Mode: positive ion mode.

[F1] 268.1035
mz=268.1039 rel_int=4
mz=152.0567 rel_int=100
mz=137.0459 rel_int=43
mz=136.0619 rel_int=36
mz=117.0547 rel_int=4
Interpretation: Ion C10H14N5O4+, likely [M+H]+ of C10H13N5O4; structure open. Retention time: 0.4 min.
Peaks:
- m/z 136.0619 C5H6N5+
- m/z 137.0459 C5H5N4O+
- m/z 152.0567 C5H6N5O+
- m/z 268.1039 C10H14N5O4+ precursor
Candidates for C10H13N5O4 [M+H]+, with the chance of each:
- 2'-Deoxyguanosine, N=c1nc(O)c2ncn(C3CC(O)C(CO)O3)c2[nH]1, p=0.14
- other, p=0.86

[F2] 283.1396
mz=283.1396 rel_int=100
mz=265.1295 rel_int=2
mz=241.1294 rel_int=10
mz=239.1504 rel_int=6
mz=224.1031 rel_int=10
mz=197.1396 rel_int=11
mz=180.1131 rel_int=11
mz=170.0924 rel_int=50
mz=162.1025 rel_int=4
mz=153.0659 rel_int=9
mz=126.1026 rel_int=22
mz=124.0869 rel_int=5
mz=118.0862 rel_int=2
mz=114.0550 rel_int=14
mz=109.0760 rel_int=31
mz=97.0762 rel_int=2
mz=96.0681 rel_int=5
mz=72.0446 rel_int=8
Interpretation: Ion C12H19N4O4+, likely [M+H]+ of C12H18N4O4; structure open. Likely class: Peptidomimetics. Retention time: 0.3 min.
Peaks:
- m/z 72.0446 C3H6NO+
- m/z 97.0762 C5H9N2+
- m/z 109.0760 C6H9N2+
- m/z 114.0550 C5H8NO2+
- m/z 118.0862 C5H12NO2+
- m/z 124.0869 C6H10N3+
- m/z 126.1026 C6H12N3+
- m/z 153.0659 C7H9N2O2+
- m/z 162.1025 C9H12N3+
- m/z 170.0924 C7H12N3O2+
- m/z 180.1131 C9H14N3O+
- m/z 197.1396 C9H17N4O+
- m/z 224.1031 C10H14N3O3+
- m/z 239.1504 C11H19N4O2+
- m/z 241.1294 C10H17N4O3+
- m/z 265.1295 C12H17N4O3+
- m/z 283.1396 C12H19N4O4+ precursor
Candidates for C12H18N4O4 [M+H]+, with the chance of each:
- CC(=O)NCCC(=O)NC(Cc1cncn1C)C(=O)O (in silico), p=0.23
- other, p=0.77

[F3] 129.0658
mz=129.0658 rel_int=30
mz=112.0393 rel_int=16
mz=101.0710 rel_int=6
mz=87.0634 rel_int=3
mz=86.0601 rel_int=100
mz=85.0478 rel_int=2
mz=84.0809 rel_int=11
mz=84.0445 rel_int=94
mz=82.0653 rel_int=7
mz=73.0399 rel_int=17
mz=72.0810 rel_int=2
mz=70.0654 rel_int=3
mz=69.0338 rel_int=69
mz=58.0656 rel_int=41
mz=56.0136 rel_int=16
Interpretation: [M+H]+ of 5,6-dihydro thymine (C5H8N2O2); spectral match. CC1CN=C(O)N=C1O. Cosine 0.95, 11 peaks. Retention time: 0.4 min.
Peaks:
- m/z 56.0136 C2H2NO+
- m/z 58.0656 C3H8N+
- m/z 69.0338 C4H5O+
- m/z 73.0399 C2H5N2O+
- m/z 84.0445 C4H6NO+
- m/z 86.0601 C4H8NO+
- m/z 101.0710 C4H9N2O+
- m/z 112.0393 C5H6NO2+
- m/z 129.0658 C5H9N2O2+ precursor

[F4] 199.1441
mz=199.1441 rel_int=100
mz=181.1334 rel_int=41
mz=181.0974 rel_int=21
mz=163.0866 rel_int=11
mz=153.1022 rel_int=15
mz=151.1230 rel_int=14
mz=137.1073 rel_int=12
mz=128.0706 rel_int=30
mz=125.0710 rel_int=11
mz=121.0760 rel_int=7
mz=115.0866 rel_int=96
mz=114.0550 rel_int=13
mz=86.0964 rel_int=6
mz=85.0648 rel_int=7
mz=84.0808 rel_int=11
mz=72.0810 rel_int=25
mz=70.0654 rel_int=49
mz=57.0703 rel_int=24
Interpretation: Composition C10H19N2O2+; not identified further. Retention time: 0.5 min.
Peaks:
- m/z 57.0703 C4H9+
- m/z 70.0654 C4H8N+
- m/z 72.0810 C4H10N+
- m/z 84.0808 C5H10N+
- m/z 85.0648 C5H9O+
- m/z 86.0964 C5H12N+
- m/z 114.0550 C5H8NO2+
- m/z 115.0866 C5H11N2O+
- m/z 121.0760 C7H9N2+
- m/z 125.0710 C6H9N2O+
- m/z 128.0706 C6H10NO2+
- m/z 137.1073 C8H13N2+
- m/z 151.1230 C9H15N2+
- m/z 153.1022 C8H13N2O+
- m/z 181.1334 C10H17N2O+
- m/z 199.1441 C10H19N2O2+ precursor

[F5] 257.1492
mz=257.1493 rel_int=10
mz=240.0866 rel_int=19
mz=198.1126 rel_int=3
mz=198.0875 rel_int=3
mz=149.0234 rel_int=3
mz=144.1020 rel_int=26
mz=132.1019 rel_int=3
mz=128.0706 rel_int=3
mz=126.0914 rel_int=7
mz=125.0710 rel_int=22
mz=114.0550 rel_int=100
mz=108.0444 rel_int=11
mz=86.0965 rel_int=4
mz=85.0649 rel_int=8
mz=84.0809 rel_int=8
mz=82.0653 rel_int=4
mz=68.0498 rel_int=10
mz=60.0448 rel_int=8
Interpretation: Ion C12H21N2O4+, likely [M+H]+ of C12H20N2O4; structure open. Retention time: 0.4 min.
Peaks:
- m/z 60.0448 C2H6NO+
- m/z 68.0498 C4H6N+
- m/z 84.0809 C5H10N+
- m/z 85.0649 C5H9O+
- m/z 108.0444 C6H6NO+
- m/z 114.0550 C5H8NO2+
- m/z 125.0710 C6H9N2O+
- m/z 126.0914 C7H12NO+
- m/z 144.1020 C7H14NO2+
- m/z 257.1493 C12H21N2O4+ precursor

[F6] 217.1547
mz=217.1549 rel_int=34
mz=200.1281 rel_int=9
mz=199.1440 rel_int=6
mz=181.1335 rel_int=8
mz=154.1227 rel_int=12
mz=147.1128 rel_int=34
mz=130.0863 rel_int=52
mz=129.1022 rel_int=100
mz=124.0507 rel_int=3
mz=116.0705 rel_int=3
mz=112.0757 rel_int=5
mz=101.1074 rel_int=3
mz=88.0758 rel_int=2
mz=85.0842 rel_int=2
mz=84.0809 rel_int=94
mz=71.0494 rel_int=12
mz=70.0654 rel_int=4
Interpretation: Level 2: Lys-C4:0 | C10H20N2O3 | [M+H]+ | CCCC(=O)NC(CCCCN)C(=O)O Alternative with the same formula: C4:0 N-Acyl Lysine (CCCC(=O)NCCCCC(N)C(=O)O). Retention time: 0.4 min.
Peaks:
- m/z 70.0654 C4H8N+
- m/z 71.0494 C4H7O+
- m/z 84.0809 C5H10N+
- m/z 88.0758 C4H10NO+
- m/z 101.1074 C5H13N2+
- m/z 112.0757 C6H10NO+
- m/z 116.0705 C5H10NO2+
- m/z 129.1022 C6H13N2O+
- m/z 130.0863 C6H12NO2+
- m/z 147.1128 C6H15N2O2+
- m/z 154.1227 C9H16NO+
- m/z 181.1335 C10H17N2O+
- m/z 199.1440 C10H19N2O2+
- m/z 200.1281 C10H18NO3+
- m/z 217.1549 C10H21N2O3+ precursor

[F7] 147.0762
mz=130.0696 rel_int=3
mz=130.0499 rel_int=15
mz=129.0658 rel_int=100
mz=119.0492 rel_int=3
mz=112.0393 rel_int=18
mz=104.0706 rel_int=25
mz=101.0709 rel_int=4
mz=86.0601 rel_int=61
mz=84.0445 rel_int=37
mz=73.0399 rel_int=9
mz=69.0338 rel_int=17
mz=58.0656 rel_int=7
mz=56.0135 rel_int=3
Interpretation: [M+H]+ of beta-Ureidoisobutyric acid (C5H10N2O3); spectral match. CC(CNC(N)=O)C(=O)O A positional isomer or stereoisomer could give the same spectrum. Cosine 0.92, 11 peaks. Retention time: 0.4 min.
Peaks:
- m/z 56.0135 C2H2NO+
- m/z 58.0656 C3H8N+
- m/z 69.0338 C4H5O+
- m/z 73.0399 C2H5N2O+
- m/z 84.0445 C4H6NO+
- m/z 86.0601 C4H8NO+
- m/z 101.0709 C4H9N2O+
- m/z 104.0706 C4H10NO2+
- m/z 112.0393 C5H6NO2+
- m/z 129.0658 C5H9N2O2+

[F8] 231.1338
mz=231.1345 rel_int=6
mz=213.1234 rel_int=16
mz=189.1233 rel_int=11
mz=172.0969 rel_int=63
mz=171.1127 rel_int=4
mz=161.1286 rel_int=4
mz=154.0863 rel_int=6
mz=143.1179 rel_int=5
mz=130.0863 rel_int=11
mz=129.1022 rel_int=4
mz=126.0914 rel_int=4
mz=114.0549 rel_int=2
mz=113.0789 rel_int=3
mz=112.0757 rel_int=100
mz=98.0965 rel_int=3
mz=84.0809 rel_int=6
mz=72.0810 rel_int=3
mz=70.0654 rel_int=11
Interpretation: Ion C10H19N2O4+, likely [M+H]+ of C10H18N2O4; structure open. Likely class: Carboxylic acids and derivatives. Retention time: 0.4 min.
Peaks:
- m/z 70.0654 C4H8N+
- m/z 84.0809 C5H10N+
- m/z 112.0757 C6H10NO+
- m/z 130.0863 C6H12NO2+
- m/z 143.1179 C7H15N2O+
- m/z 154.0863 C8H12NO2+
- m/z 172.0969 C8H14NO3+
- m/z 189.1233 C8H17N2O3+
- m/z 213.1234 C10H17N2O3+
- m/z 231.1345 C10H19N2O4+ precursor

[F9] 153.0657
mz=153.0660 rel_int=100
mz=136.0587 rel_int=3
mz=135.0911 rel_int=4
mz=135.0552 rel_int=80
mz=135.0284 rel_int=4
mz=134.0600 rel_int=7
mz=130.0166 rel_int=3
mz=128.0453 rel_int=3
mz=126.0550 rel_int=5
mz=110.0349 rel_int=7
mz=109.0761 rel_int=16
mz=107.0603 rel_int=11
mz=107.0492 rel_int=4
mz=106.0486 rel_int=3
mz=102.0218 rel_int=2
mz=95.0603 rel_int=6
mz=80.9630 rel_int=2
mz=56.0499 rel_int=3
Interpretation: Composition C7H9N2O2+; not identified further. Retention time: 0.3 min.
Peaks:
- m/z 56.0499 C3H6N+
- m/z 95.0603 C5H7N2+
- m/z 107.0603 C6H7N2+
- m/z 109.0761 C6H9N2+
- m/z 126.0550 C6H8NO2+
- m/z 135.0552 C7H7N2O+
- m/z 153.0660 C7H9N2O2+ precursor

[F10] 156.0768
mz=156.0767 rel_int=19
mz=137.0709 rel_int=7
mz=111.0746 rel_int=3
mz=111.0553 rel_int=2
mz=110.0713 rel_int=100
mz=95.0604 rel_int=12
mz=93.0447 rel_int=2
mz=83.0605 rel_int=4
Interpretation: C6H9N3O2, seen as [M+H]+. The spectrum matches histidine, NC(Cc1cnc[nH]1)C(=O)O (MSI level 2). No standard was run, so an isomer is possible. Compound class: Carboxylic acids and derivatives. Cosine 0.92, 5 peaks. Retention time: 0.2 min.
Peaks:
- m/z 83.0605 C4H7N2+ (*Cc1cnc[nH]1)
- m/z 93.0447 C5H5N2+
- m/z 95.0604 C5H7N2+
- m/z 110.0713 C5H8N3+ histidine immonium
- m/z 156.0767 C6H10N3O2+ precursor

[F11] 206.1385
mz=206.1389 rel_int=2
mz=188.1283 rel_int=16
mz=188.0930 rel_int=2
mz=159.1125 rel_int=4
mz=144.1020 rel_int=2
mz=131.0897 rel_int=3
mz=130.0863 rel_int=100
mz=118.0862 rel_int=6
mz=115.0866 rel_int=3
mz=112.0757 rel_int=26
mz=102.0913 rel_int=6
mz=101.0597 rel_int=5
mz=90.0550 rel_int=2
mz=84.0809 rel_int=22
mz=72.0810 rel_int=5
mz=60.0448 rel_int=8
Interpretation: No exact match. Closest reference: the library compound, CCNC(C(=O)O)C(C)OC(C)=O ([M+H]+ 190.1074), shifted by +16.0313 (+CH4). That gives C9H19NO4 ([M+H]+). Treat the relationship as a lead only. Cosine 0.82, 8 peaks. Retention time: 0.4 min.
Peaks:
- m/z 72.0810 C4H10N+
- m/z 84.0809 C5H10N+
- m/z 102.0913 C5H12NO+
- m/z 112.0757 C6H10NO+
- m/z 118.0862 C5H12NO2+
- m/z 130.0863 C6H12NO2+
- m/z 144.1020 C7H14NO2+
- m/z 188.1283 C9H18NO3+
- m/z 206.1389 C9H20NO4+ precursor

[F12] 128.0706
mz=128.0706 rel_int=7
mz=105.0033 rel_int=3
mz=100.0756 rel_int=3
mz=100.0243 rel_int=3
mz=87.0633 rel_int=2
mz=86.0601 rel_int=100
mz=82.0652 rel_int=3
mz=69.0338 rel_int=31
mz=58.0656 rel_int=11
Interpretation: Composition C6H10NO2+; not identified further. Retention time: 0.4 min.
Peaks:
- m/z 58.0656 C3H8N+
- m/z 69.0338 C4H5O+
- m/z 86.0601 C4H8NO+
- m/z 128.0706 C6H10NO2+ precursor

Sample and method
Source given for the study: environmental samples
Acquired on: Q Exactive
Preparation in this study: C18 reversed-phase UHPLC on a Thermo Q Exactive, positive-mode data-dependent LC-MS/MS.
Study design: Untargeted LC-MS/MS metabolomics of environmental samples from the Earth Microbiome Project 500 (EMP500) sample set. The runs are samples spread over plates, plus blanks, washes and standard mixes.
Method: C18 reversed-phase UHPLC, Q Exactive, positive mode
Study: EMP 500 Metabolomics
